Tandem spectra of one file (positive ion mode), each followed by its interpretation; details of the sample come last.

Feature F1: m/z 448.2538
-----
[311.1850,7] C17H27O5+
[285.1329,7] C14H21O6+
[251.1628,13]
[225.1121,8] C12H17O4+
[191.1428,28] C13H19O+
[173.1324,22] C13H17+
[165.0910,10] C10H13O2+
[147.0805,9] C10H11O+
[145.1014,8] C11H13+
[133.1011,100]
[131.0856,12] C10H11+
[121.1010,11] C9H13+
[119.0855,36] C9H11+
[117.0696,7] C9H9+
[107.0854,7] C8H11+
[105.0700,20] C8H9+
[95.0854,8] C7H11+
[93.0700,13] C7H9+
[91.0542,26] C7H7+
[89.0597,7] C4H9O2+
[81.0700,10] C6H9+
[79.0544,6] C6H7+
-----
Ion C21H38NO9+, likely [M+NH4]+ of C21H34O9; structure open. RT 5.0 min.

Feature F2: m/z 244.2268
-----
[244.2273,100] precursor
[199.2254,2]
[198.2216,37] C13H28N+ loss of CH2O2
[189.1638,2]
[185.1330,2]
[170.1903,4]
[167.0844,2]
[159.1177,2]
[149.1337,2]
[145.1016,2]
[133.1006,2]
[131.0857,3]
[107.0851,2]
[95.0854,4]
[93.0698,2]
[85.1013,2] C6H13+
[81.0699,2]
[76.0394,19] C2H6NO2+
[71.0859,12] C5H11+
[57.0703,25] C4H9+
[55.8917,1]
[55.0546,2]
-----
[M+H]+ of C14H29NO2; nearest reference CCCCCCCCCCCCNCC(=O)O, or a close isomer. Chain isomers are possible. RT 5.0 min.

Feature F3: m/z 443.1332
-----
[443.1337,97] precursor
[417.1183,38] C21H21O9+ loss of C2H2
[215.1790,8]
[205.0997,14]
[203.1427,8]
[193.0492,41] C10H9O4+
[185.1324,14] C14H17+
[171.1377,21]
[163.0392,20] C9H7O3+
[161.1325,8] C12H17+
[159.1171,7] C12H15+
[149.0961,21] C10H13O+
[149.0233,100] C8H5O3+
[145.1014,31] C11H13+
[109.1011,7] C8H13+
[107.0855,15] C8H11+
[105.0701,13] C8H9+
[95.0855,21] C7H11+
[95.0489,8] C6H7O+
[93.0700,18] C7H9+
[89.0598,8] C4H9O2+
[81.0701,16] C6H9+
-----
Best ion formula, uncertain: C23H23O9+. RT 5.0 min.

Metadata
Organism or sample type: Homo sapiens
Mass spectrometer: Q Exactive
Study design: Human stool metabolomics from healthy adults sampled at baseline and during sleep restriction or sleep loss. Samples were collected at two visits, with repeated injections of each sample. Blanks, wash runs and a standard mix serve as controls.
Extract: ethanol-water (9:1)
Time: visit 1
Treatment: baseline (normal sleep)
Method: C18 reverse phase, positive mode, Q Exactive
Material: stool
Project: ONR Primary - Stool
Accession: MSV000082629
